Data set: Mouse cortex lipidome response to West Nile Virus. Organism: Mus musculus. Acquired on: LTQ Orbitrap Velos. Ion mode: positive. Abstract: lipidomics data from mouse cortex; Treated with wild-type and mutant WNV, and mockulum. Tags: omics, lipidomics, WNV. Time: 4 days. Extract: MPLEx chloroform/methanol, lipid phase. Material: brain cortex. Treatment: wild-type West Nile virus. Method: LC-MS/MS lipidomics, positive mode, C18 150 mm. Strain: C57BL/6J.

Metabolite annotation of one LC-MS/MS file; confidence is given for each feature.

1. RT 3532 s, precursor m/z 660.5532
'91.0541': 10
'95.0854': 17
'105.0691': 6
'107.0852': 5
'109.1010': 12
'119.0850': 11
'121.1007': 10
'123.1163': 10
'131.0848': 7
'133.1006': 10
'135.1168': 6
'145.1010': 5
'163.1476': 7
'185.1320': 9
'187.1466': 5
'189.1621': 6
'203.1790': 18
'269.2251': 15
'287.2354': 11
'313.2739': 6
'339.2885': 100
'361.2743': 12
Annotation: Tentative composition C41H74NO5+.
Peak formulas, by exact mass: m/z 361.2743 C23H37O3+; m/z 339.2885 C21H39O3+; m/z 313.2739 C19H37O3+; m/z 287.2354 C20H31O+; m/z 269.2251 C20H29+; m/z 203.1790 C15H23+; m/z 185.1320 C14H17+; m/z 163.1476 C12H19+; m/z 145.1010 C11H13+; m/z 135.1168 C10H15+; m/z 133.1006 C10H13+; m/z 131.0848 C10H11+; m/z 123.1163 C9H15+; m/z 121.1007 C9H13+; m/z 119.0850 C9H11+; m/z 109.1010 C8H13+; m/z 107.0852 C8H11+; m/z 105.0691 C8H9+; m/z 95.0854 C7H11+; m/z 91.0541 C7H7+

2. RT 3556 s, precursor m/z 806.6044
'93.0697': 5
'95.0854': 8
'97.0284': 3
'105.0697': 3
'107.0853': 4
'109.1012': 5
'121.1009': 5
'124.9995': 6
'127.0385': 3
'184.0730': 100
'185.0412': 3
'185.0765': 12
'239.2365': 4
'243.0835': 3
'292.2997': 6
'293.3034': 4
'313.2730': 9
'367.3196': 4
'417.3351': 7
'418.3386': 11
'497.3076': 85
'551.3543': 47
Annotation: Formula only (level 4): ion C47H85NO7P+; adduct uncertain.
Peak formulas, by exact mass: m/z 417.3351 C27H45O3+; m/z 367.3196 C23H43O3+; m/z 313.2730 C19H37O3+; m/z 292.2997 C20H38N+; m/z 184.0730 C5H15NO4P+; m/z 124.9995 C2H6O4P+; m/z 121.1009 C9H13+; m/z 109.1012 C8H13+; m/z 95.0854 C7H11+; m/z 93.0697 C7H9+

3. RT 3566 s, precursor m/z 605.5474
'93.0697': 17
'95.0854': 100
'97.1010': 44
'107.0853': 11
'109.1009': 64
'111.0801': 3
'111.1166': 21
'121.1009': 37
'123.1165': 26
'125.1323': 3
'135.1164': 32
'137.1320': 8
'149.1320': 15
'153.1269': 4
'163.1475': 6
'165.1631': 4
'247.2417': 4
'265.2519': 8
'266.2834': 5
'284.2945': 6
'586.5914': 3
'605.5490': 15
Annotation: Ion C39H73O4+, likely [M+H-H2O]+ of C39H74O5; structure open. Class: Glycerolipids.
Peak formulas, by exact mass: m/z 605.5490 precursor; m/z 265.2519 C18H33O+; m/z 247.2417 C18H31+; m/z 163.1475 C12H19+; m/z 153.1269 C10H17O+; m/z 149.1320 C11H17+; m/z 137.1320 C10H17+; m/z 135.1164 C10H15+; m/z 123.1165 C9H15+; m/z 121.1009 C9H13+; m/z 111.1166 C8H15+; m/z 109.1009 C8H13+; m/z 107.0853 C8H11+; m/z 97.1010 C7H13+; m/z 95.0854 C7H11+; m/z 93.0697 C7H9+

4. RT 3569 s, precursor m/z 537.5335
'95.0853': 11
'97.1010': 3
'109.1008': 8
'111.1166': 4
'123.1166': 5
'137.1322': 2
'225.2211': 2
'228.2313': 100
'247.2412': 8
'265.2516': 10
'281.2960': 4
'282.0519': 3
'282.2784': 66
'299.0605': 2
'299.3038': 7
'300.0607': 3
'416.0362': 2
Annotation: Ion C34H69N2O2+, likely [M+H]+ of C34H68N2O2; structure open. Class: Fatty Acyls.
Peak formulas, by exact mass: m/z 299.3038 C18H39N2O+; m/z 282.2784 C18H36NO+; m/z 265.2516 C18H33O+; m/z 247.2412 C18H31+; m/z 228.2313 C14H30NO+; m/z 123.1166 C9H15+; m/z 109.1008 C8H13+; m/z 95.0853 C7H11+

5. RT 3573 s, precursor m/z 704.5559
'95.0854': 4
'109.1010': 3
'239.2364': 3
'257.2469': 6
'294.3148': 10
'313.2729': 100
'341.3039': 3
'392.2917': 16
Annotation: Lipid PE O-34:1 (C39H78NO7P, [M+H]+); chains and positions are not fixed.
Peak formulas, by exact mass: m/z 392.2917 C20H43NO4P+; m/z 313.2729 C19H37O3+; m/z 294.3148 C20H40N+; m/z 257.2469 C16H33O2+; m/z 95.0854 C7H11+

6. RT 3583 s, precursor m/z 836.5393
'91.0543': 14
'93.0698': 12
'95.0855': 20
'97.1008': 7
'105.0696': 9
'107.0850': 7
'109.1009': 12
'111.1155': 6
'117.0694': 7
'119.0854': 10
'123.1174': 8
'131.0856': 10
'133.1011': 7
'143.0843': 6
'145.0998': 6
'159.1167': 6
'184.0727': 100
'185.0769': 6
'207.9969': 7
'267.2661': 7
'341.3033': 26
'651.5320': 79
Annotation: Lipid: PS 40:6 (C46H78NO10P, [M+H]+). Only the total of carbons and double bonds is known.
Peak formulas, by exact mass: m/z 341.3033 C21H41O3+; m/z 159.1167 C12H15+; m/z 143.0843 C11H11+; m/z 133.1011 C10H13+; m/z 131.0856 C10H11+; m/z 123.1174 C9H15+; m/z 119.0854 C9H11+; m/z 117.0694 C9H9+; m/z 109.1009 C8H13+; m/z 107.0850 C8H11+; m/z 105.0696 C8H9+; m/z 97.1008 C7H13+; m/z 95.0855 C7H11+; m/z 93.0698 C7H9+; m/z 91.0543 C7H7+

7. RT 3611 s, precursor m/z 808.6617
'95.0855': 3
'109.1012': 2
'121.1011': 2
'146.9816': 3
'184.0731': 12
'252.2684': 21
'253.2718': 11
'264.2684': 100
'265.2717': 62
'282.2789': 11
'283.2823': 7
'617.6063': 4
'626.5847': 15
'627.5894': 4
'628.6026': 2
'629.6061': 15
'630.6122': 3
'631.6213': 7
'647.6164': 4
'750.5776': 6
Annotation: [M+H]+ of HexCer 18:1;O2/24:2, C48H89NO8 (rule-based lipid annotation).
Peak formulas, by exact mass: m/z 629.6061 C39H81O5+; m/z 626.5847 C42H76NO2+; m/z 282.2789 C18H36NO+; m/z 264.2684 C18H34N+; m/z 252.2684 C17H34N+

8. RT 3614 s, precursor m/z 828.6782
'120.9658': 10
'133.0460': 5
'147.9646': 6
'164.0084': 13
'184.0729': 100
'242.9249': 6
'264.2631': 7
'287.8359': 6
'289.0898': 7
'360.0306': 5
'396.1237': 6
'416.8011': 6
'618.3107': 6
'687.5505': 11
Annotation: Level 3: PC O-40:2 | C48H94NO7P | [M+H]+.
Peak formulas, by exact mass: m/z 184.0729 C5H15NO4P+

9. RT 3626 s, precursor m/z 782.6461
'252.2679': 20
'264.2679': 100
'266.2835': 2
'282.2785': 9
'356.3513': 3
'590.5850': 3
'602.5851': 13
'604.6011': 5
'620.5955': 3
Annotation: Level 3: HexCer 18:1;O2/22:1 | C46H87NO8 | [M+H]+. Double-bond positions are not determined.
Peak formulas, by exact mass: m/z 604.6011 C40H78NO2+; m/z 602.5851 C40H76NO2+; m/z 282.2785 C18H36NO+; m/z 264.2679 C18H34N+; m/z 252.2679 C17H34N+

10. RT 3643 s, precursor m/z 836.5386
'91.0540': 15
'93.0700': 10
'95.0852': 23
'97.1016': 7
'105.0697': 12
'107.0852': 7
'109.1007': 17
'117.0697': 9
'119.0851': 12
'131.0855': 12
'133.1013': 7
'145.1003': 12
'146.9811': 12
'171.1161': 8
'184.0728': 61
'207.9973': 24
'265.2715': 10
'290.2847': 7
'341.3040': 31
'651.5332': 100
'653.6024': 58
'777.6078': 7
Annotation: Ion C46H79NO10P+, likely [M+H]+ of C46H78NO10P; structure open. Class: Glycerophospholipids.
Peak formulas, by exact mass: m/z 341.3040 C21H41O3+; m/z 290.2847 C20H36N+; m/z 184.0728 C5H15NO4P+; m/z 171.1161 C13H15+; m/z 145.1003 C11H13+; m/z 133.1013 C10H13+; m/z 131.0855 C10H11+; m/z 119.0851 C9H11+; m/z 117.0697 C9H9+; m/z 109.1007 C8H13+; m/z 107.0852 C8H11+; m/z 105.0697 C8H9+; m/z 97.1016 C7H13+; m/z 95.0852 C7H11+; m/z 93.0700 C7H9+; m/z 91.0540 C7H7+

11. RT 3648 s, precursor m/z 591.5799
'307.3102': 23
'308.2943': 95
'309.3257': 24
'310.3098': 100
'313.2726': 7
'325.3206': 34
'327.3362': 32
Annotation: The ion is C38H75N2O2+.
Peak formulas, by exact mass: m/z 327.3362 C20H43N2O+; m/z 325.3206 C20H41N2O+; m/z 310.3098 C20H40NO+; m/z 309.3257 C20H41N2+; m/z 308.2943 C20H38NO+; m/z 307.3102 C20H39N2+

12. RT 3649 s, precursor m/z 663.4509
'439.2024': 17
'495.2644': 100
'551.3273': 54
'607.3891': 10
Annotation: Tris(2,4-di-tert-butylphenyl)phosphate, C42H63O4P, [M+H]+, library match (level 2). SMILES CC(C)(C)c1ccc(OP(=O)(Oc2ccc(C(C)(C)C)cc2C(C)(C)C)Oc2ccc(C(C)(C)C)cc2C(C)(C)C)c(C(C)(C)C)c1 Stereochemistry is not determined. Belongs to Organic phosphoric acids and derivatives.
Peak formulas, by exact mass: m/z 607.3891 C38H56O4P+ (C4H8 lost); m/z 551.3273 C34H48O4P+; m/z 495.2644 C30H40O4P+; m/z 439.2024 C26H32O4P+

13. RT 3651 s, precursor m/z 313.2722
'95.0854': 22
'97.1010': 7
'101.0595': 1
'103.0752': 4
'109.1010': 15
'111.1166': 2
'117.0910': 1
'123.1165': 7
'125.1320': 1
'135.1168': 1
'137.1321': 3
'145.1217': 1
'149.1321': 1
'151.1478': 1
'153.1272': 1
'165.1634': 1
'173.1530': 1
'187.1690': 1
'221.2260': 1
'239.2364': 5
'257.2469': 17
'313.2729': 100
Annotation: The ion is C19H37O3+. Class: Glycerolipids.
Peak formulas, by exact mass: m/z 313.2729 precursor; m/z 257.2469 C16H33O2+ (C3H4O lost); m/z 239.2364 C16H31O+ (C3H6O2 lost); m/z 221.2260 C16H29+ (C3H8O3 lost); m/z 187.1690 C11H23O2+; m/z 151.1478 C11H19+; m/z 137.1321 C10H17+; m/z 135.1168 C10H15+; m/z 123.1165 C9H15+; m/z 117.0910 C6H13O2+; m/z 111.1166 C8H15+; m/z 109.1010 C8H13+; m/z 103.0752 C5H11O2+; m/z 97.1010 C7H13+; m/z 95.0854 C7H11+

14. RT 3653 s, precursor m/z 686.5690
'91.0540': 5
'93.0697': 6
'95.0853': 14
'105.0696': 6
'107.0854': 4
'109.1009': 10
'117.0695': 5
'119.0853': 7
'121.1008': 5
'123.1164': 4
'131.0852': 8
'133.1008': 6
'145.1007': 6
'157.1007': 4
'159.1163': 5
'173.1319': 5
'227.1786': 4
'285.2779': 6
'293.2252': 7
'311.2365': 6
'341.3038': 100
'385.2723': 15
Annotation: Lipid DG 18:0_22:6 (C43H72O5, [M+NH4]+), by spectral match. Class: diacylglycerol.
Peak formulas, by exact mass: m/z 385.2723 C25H37O3+; m/z 341.3038 C21H41O3+; m/z 311.2365 C22H31O+; m/z 293.2252 C22H29+; m/z 285.2779 C18H37O2+; m/z 227.1786 C17H23+; m/z 173.1319 C13H17+; m/z 159.1163 C12H15+; m/z 157.1007 C12H13+; m/z 145.1007 C11H13+; m/z 133.1008 C10H13+; m/z 131.0852 C10H11+; m/z 123.1164 C9H15+; m/z 121.1008 C9H13+; m/z 119.0853 C9H11+; m/z 117.0695 C9H9+; m/z 109.1009 C8H13+; m/z 107.0854 C8H11+; m/z 105.0696 C8H9+; m/z 95.0853 C7H11+; m/z 93.0697 C7H9+; m/z 91.0540 C7H7+

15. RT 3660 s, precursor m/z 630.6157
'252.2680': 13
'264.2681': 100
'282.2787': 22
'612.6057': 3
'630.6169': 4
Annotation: Fragments are those of a ceramide. Mass fits Cer 18:1;O2/24:1, C42H81NO3, as [M+H-H2O]+. Double-bond positions are not determined.
Peak formulas, by exact mass: m/z 630.6169 precursor; m/z 282.2787 C18H36NO+; m/z 264.2681 C18H34N+; m/z 252.2680 C17H34N+

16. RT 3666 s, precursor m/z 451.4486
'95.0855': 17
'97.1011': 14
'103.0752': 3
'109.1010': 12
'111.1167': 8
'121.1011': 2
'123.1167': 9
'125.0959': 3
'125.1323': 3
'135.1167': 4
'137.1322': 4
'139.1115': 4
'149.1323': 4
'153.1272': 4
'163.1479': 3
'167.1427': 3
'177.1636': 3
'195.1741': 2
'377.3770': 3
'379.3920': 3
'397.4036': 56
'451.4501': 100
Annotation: Tentative composition C30H59O2+. Another ion of the same compound would help confirm this.
Peak formulas, by exact mass: m/z 451.4501 precursor; m/z 397.4036 C26H53O2+ (C4H6 lost); m/z 379.3920 C26H51O+ (C4H8O lost); m/z 377.3770 C26H49O+ (C4H10O lost); m/z 177.1636 C13H21+; m/z 167.1427 C11H19O+; m/z 163.1479 C12H19+; m/z 153.1272 C10H17O+; m/z 149.1323 C11H17+; m/z 139.1115 C9H15O+; m/z 137.1322 C10H17+; m/z 135.1167 C10H15+; m/z 125.1323 C9H17+; m/z 125.0959 C8H13O+; m/z 123.1167 C9H15+; m/z 121.1011 C9H13+; m/z 111.1167 C8H15+; m/z 109.1010 C8H13+; m/z 103.0752 C5H11O2+; m/z 97.1011 C7H13+; m/z 95.0855 C7H11+

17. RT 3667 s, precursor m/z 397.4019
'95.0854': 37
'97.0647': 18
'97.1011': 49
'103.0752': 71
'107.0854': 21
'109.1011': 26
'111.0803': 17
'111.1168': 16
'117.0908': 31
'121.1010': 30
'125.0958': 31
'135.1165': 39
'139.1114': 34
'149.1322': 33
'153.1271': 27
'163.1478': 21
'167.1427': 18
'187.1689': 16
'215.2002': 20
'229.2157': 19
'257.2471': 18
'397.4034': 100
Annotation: Tentative composition C26H53O2+.
Peak formulas, by exact mass: m/z 397.4034 precursor; m/z 257.2471 C16H33O2+; m/z 229.2157 C14H29O2+; m/z 215.2002 C13H27O2+; m/z 187.1689 C11H23O2+; m/z 167.1427 C11H19O+; m/z 163.1478 C12H19+; m/z 153.1271 C10H17O+; m/z 149.1322 C11H17+; m/z 139.1114 C9H15O+; m/z 135.1165 C10H15+; m/z 125.0958 C8H13O+; m/z 121.1010 C9H13+; m/z 117.0908 C6H13O2+; m/z 111.1168 C8H15+; m/z 111.0803 C7H11O+; m/z 109.1011 C8H13+; m/z 107.0854 C8H11+; m/z 103.0752 C5H11O2+; m/z 97.1011 C7H13+; m/z 97.0647 C6H9O+; m/z 95.0854 C7H11+

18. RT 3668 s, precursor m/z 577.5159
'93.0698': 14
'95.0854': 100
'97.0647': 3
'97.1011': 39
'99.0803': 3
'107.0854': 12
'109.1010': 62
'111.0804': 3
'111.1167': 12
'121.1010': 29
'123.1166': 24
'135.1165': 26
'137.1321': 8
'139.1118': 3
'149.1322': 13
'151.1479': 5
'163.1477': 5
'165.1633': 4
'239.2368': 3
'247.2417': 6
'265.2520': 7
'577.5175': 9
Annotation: The ion is C37H69O4+.
Peak formulas, by exact mass: m/z 577.5175 precursor; m/z 265.2520 C18H33O+; m/z 247.2417 C18H31+; m/z 165.1633 C12H21+; m/z 163.1477 C12H19+; m/z 151.1479 C11H19+; m/z 149.1322 C11H17+; m/z 137.1321 C10H17+; m/z 135.1165 C10H15+; m/z 123.1166 C9H15+; m/z 121.1010 C9H13+; m/z 111.1167 C8H15+; m/z 109.1010 C8H13+; m/z 107.0854 C8H11+; m/z 97.1011 C7H13+; m/z 95.0854 C7H11+; m/z 93.0698 C7H9+

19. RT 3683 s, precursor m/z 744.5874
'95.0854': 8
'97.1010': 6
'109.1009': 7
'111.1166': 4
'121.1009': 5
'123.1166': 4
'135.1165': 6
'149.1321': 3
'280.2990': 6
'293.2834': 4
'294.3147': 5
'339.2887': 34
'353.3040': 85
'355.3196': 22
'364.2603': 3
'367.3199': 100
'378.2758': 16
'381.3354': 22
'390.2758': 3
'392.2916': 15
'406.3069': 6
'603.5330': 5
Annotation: Ion C42H83NO7P+, likely [M+H]+ of C42H82NO7P; structure open. Class: Glycerophospholipids.
Peak formulas, by exact mass: m/z 603.5330 C39H71O4+; m/z 406.3069 C21H45NO4P+; m/z 392.2916 C20H43NO4P+; m/z 381.3354 C24H45O3+; m/z 378.2758 C19H41NO4P+; m/z 367.3199 C23H43O3+; m/z 355.3196 C22H43O3+; m/z 353.3040 C22H41O3+; m/z 339.2887 C21H39O3+; m/z 294.3147 C20H40N+; m/z 293.2834 C20H37O+; m/z 280.2990 C19H38N+; m/z 135.1165 C10H15+; m/z 121.1009 C9H13+; m/z 109.1009 C8H13+; m/z 97.1010 C7H13+; m/z 95.0854 C7H11+

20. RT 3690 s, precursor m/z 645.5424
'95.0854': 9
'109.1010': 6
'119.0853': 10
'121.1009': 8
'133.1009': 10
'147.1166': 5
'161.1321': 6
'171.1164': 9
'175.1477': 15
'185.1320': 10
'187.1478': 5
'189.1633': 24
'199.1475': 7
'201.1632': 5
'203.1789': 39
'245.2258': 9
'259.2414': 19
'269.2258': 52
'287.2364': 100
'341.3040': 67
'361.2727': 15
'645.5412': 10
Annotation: Ion C41H73O5+, likely [M+H]+ of C41H72O5; structure open. Class: Glycerolipids.
Peak formulas, by exact mass: m/z 645.5412 precursor; m/z 361.2727 C23H37O3+; m/z 341.3040 C21H41O3+; m/z 287.2364 C20H31O+; m/z 269.2258 C20H29+; m/z 259.2414 C19H31+; m/z 245.2258 C18H29+; m/z 203.1789 C15H23+; m/z 201.1632 C15H21+; m/z 199.1475 C15H19+; m/z 189.1633 C14H21+; m/z 187.1478 C14H19+; m/z 185.1320 C14H17+; m/z 175.1477 C13H19+; m/z 171.1164 C13H15+; m/z 161.1321 C12H17+; m/z 147.1166 C11H15+; m/z 133.1009 C10H13+; m/z 121.1009 C9H13+; m/z 119.0853 C9H11+; m/z 109.1010 C8H13+; m/z 95.0854 C7H11+
